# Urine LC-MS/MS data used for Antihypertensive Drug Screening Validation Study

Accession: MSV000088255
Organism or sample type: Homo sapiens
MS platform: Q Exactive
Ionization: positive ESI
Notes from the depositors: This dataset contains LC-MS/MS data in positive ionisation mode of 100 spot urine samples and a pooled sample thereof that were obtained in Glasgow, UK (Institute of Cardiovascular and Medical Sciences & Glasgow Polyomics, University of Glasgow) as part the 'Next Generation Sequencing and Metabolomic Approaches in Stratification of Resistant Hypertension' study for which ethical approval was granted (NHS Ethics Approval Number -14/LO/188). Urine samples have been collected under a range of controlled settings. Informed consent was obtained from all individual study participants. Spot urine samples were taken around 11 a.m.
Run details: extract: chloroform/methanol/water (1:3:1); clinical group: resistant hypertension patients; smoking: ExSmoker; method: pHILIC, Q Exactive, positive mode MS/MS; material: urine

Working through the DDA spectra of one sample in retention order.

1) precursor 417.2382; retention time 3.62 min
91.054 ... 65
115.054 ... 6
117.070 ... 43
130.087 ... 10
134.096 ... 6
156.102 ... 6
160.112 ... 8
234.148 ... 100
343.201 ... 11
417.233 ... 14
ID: [M+H]+ of ramipril (C23H32N2O5); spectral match. CCOC(=O)C(CCc1ccccc1)NC(C)C(=O)N1C(C(=O)O)CC2CCCC21 The spectrum does not separate it from Zabicipril (CCOC(=O)C(CCc1ccccc1)NC(C)C(=O)N1C2CCC(CC2)C1C(=O)O).
Peak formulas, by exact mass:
91.054 C7H7+
117.070 C9H9+
130.087 C6H12NO2+
134.096 C9H12N+
156.102 C8H14NO2+
160.112 C11H14N+
234.148 C14H20NO2+ (C9H13NO3 lost)
343.201 C20H27N2O3+ (C3H6O2 lost)

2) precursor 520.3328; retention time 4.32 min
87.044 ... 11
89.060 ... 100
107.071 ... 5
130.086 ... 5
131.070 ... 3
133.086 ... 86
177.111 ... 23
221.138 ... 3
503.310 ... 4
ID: C22H46O12, seen as [M+NH4]+. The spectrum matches undecaethylene glycol, OCCOCCOCCOCCOCCOCCOCCOCCOCCOCCOCCO (MSI level 2).
Peak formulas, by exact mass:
87.044 C4H7O2+
89.060 C4H9O2+ from *CCOCCO
131.070 C6H11O3+
133.086 C6H13O3+ from *CCOCCOCCO
221.138 C10H21O5+ from *CCOCCOCCOCCOCCO

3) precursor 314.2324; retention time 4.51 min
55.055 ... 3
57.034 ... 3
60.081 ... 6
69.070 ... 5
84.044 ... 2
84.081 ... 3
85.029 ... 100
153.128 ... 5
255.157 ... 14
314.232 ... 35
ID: Level 3: C17H32NO4 | [M]+ | CAR 10:1 or isomer.
Peak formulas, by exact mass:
60.081 C3H10N+
85.029 C4H5O2+
153.128 C10H17O+ (C7H15NO3 lost)
314.232 C17H32NO4+ (precursor)

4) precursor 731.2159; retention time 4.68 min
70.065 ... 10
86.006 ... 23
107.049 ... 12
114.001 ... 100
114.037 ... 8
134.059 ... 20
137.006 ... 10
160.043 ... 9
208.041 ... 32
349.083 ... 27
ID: Formula C16H19N3O5S, ion [2M+H]+. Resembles Amoxicillin (CC1(C)SC2C(NC(=O)C(N)c3ccc(O)cc3)C(=O)N2C1C(=O)O) but not peak for peak; possibly an isomer.
Peak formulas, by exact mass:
70.065 C4H8N+
114.001 C4H4NOS+
134.059 C8H8NO+
160.043 C6H10NO2S+
208.041 C8H8N4OS+•

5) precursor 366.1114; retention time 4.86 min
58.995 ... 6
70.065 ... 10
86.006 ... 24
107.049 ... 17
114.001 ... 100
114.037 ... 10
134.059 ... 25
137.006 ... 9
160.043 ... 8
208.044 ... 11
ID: Level 2: Amoxicillin | C16H19N3O5S | [M+H]+ | CC1(C)SC2C(NC(=O)C(N)c3ccc(O)cc3)C(=O)N2C1C(=O)O.
Peak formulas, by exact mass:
58.995 C2H3S+
70.065 C4H8N+
86.006 C3H4NS+
107.049 C7H7O+
114.001 C4H4NOS+
114.037 C5H8NS+
134.059 C8H8NO+
137.006 C7H5OS+
160.043 C6H10NO2S+

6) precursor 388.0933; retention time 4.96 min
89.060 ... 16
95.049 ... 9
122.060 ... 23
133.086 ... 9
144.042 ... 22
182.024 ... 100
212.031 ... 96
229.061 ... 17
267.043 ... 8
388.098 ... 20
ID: [M+Na]+ of Amoxicillin (C16H19N3O5S); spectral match. CC1(C)SC2C(NC(=O)C(N)c3ccc(O)cc3)C(=O)N2C1C(=O)O.
Peak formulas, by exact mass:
122.060 C7H8NO+ from *C(N)c1ccc(O)cc1
144.042 C7H7NNaO+
267.043 C11H11N2O4S+ (C5H8NNaO lost)
388.098 C16H19N3NaO5S+ (precursor)

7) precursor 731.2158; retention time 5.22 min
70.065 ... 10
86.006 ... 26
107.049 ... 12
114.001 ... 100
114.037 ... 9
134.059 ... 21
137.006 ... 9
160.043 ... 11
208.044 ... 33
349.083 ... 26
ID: [2M+H]+ of C16H19N3O5S. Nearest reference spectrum Amoxicillin, CC1(C)SC2C(NC(=O)C(N)c3ccc(O)cc3)C(=O)N2C1C(=O)O; the fit is partial, so an isomer is as likely.
Peak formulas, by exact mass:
70.065 C4H8N+
114.001 C4H4NOS+
134.059 C8H8NO+
160.043 C6H10NO2S+

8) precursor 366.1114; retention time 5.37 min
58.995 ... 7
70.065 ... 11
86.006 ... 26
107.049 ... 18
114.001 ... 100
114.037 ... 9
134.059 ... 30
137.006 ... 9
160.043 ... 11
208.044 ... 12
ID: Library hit: Amoxicillin; C16H19N3O5S; [M+H]+; CC1(C)SC2C(NC(=O)C(N)c3ccc(O)cc3)C(=O)N2C1C(=O)O.
Peak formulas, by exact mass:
58.995 C2H3S+
70.065 C4H8N+
86.006 C3H4NS+
107.049 C7H7O+
114.001 C4H4NOS+
114.037 C5H8NS+
134.059 C8H8NO+
137.006 C7H5OS+
160.043 C6H10NO2S+

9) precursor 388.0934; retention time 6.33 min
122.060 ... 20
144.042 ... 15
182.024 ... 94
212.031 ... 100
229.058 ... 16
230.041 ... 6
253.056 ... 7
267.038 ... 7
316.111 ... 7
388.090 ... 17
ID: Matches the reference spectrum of Amoxicillin. Formula C16H19N3O5S, ion [M+Na]+, structure CC1(C)SC2C(NC(=O)C(N)c3ccc(O)cc3)C(=O)N2C1C(=O)O.
Peak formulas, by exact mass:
122.060 C7H8NO+ from *C(N)c1ccc(O)cc1
144.042 C7H7NNaO+
229.058 C10H10N2NaO3+ (C6H9NO2S lost)
267.038 C12H8N2NaO4+ (C4H11NOS lost)
388.090 C16H19N3NaO5S+ (precursor)

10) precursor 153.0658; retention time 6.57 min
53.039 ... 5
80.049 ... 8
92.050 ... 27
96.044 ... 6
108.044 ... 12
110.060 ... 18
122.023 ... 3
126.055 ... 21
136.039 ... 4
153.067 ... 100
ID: Level 3: C7H8N2O2 | [M+H]+ | N1-Methyl-2-pyridone-5-carboxamide or isomer | Cn1cc(C(=N)O)ccc1=O.
Peak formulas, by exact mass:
53.039 C4H5+ (C3H4N2O2 lost)
80.049 C5H6N+ (C2H3NO2 lost)
92.050 C6H6N+ (CH3NO2 lost)
108.044 C6H6NO+ (CH3NO lost)
110.060 C6H8NO+ (HNCO lost)
122.023 C6H4NO2+ (CH5N lost)
136.039 C7H6NO2+ (NH3 lost)
153.067 C7H9N2O2+ (precursor)

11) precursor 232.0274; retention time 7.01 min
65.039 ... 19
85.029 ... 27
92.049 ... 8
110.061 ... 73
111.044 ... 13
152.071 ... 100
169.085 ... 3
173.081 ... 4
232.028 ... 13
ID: [M+H]+ of Paracetamol sulfate (C8H9NO5S); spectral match. CC(=O)Nc1ccc(OS(=O)(=O)O)cc1.
Peak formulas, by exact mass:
65.039 C5H5+ (C3H5NO5S lost)
92.049 C6H6N+ (C2H4O5S lost)
110.061 C6H8NO+ (C2H2O4S lost)
111.044 C6H7O2+ (C2H3NO3S lost)
152.071 C8H10NO2+ from *Oc1ccc(NC(C)=O)cc1
232.028 C8H10NO5S+ (precursor)

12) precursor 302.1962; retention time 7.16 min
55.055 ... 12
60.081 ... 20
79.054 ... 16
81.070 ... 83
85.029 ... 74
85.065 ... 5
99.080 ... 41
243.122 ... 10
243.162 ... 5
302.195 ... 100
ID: [M+H]+ of CAR 8:1;O, C15H27NO5 (rule-based lipid annotation).
Peak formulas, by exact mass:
55.055 C4H7+
60.081 C3H10N+
79.054 C6H7+
81.070 C6H9+
85.029 C4H5O2+
85.065 C5H9O+
99.080 C6H11O+
243.122 C12H19O5+ (C3H9N lost)
302.195 C15H28NO5+ (precursor)

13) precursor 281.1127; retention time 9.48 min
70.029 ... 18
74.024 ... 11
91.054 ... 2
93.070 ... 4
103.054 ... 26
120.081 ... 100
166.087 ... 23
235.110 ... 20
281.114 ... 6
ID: Tentative: Asp-Phe (C13H16N2O5, [M+H]+), NC(CC(=O)O)C(=O)NC(Cc1ccccc1)C(=O)O, or a close isomer.
Peak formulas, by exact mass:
70.029 C3H4NO+
91.054 C7H7+ (C6H10N2O5 lost)
93.070 C7H9+ (C6H8N2O5 lost)
103.054 C8H7+ (C5H10N2O5 lost)
120.081 C8H10N+ (C5H7NO5 lost)
281.114 C13H17N2O5+ (precursor)

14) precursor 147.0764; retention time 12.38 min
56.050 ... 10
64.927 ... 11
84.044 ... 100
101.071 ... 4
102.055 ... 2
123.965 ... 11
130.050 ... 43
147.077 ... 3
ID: Neutral formula C5H7NO3 ([M+NH4]+); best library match Pyroglutamic acid, SMILES O=C1CCC(C(=O)O)N1.
Peak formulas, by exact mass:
56.050 C3H6N+ (C2H5NO3 lost)
84.044 C4H6NO+ (CH5NO2 lost)
101.071 C4H9N2O+ (CH2O2 lost)
102.055 C4H8NO2+ (CH3NO lost)
130.050 C5H8NO3+ (NH3 lost)
147.077 C5H11N2O3+ (precursor)

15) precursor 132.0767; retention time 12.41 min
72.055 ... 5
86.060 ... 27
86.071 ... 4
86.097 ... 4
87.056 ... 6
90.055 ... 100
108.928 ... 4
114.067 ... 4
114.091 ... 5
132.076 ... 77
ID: [M+H]+ of C4H9N3O2. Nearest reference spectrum Creatine, CN(CC(=O)O)C(=N)N; the fit is partial, so an isomer is as likely.
Peak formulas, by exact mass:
87.056 C3H7N2O+ (CH3NO lost)
90.055 C3H8NO2+ (CH2N2 lost)
114.067 C4H8N3O+ (H2O lost)
132.076 C4H10N3O2+ (precursor)

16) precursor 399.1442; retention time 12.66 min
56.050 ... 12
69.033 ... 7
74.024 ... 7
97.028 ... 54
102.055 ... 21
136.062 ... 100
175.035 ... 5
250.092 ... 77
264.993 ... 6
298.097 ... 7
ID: Level 2: S-adenosyl-L-methionine | C15H22N6O5S | [M+H]+ | C[S+](CCC(N)C(=O)[O-])CC1OC(n2cnc3c(N)ncnc32)C(O)C1O.
Peak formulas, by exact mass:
97.028 C5H5O2+
102.055 C4H8NO2+
136.062 C5H6N5+ protonated adenine
298.097 C11H16N5O3S+ (C4H7NO2 lost)
